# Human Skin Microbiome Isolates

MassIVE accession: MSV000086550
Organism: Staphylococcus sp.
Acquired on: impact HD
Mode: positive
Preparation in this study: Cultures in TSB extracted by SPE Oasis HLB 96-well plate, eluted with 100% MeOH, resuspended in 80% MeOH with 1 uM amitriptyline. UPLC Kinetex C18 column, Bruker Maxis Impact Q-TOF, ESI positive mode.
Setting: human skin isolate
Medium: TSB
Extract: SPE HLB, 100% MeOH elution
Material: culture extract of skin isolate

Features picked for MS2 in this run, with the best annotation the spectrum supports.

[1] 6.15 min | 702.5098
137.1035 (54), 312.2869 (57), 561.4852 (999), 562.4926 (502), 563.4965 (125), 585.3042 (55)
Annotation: phosphatidylethanolamine; PE 33:2; C38H72NO8P; [M+H]+. Sum composition; the individual chains are not resolved.

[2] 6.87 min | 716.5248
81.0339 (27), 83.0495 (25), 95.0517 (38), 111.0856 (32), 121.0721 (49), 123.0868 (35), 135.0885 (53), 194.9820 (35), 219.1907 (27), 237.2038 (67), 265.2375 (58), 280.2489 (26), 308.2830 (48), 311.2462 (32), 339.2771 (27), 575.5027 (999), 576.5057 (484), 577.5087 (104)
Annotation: Level 3: PE 34:2 | C39H74NO8P | [M+H]+.
Peak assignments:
  575.5027 C37H67O4+

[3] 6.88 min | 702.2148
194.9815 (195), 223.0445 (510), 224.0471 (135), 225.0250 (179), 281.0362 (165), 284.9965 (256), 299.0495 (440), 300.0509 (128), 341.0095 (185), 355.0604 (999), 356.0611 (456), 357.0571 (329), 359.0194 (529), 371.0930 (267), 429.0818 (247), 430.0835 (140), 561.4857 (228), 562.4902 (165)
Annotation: C30H35F3N3O13+ fits the precursor and fragments; [M+H]+ of C30H34F3N3O13. Structure not assigned.
Peak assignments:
  223.0445 C7H11O8+
  284.9965 C7H4F3N2O7+
  430.0835 C20H14F2N3O6+

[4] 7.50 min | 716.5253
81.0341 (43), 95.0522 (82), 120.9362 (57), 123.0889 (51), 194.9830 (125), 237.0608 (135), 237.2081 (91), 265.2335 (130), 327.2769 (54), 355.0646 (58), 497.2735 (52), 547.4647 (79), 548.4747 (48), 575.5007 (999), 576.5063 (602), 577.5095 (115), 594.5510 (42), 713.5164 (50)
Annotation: Fragments are those of a phosphatidylethanolamine. Mass fits PE 34:2, C39H74NO8P, as [M+H]+.
Peak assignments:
  81.0341 C5H5O+
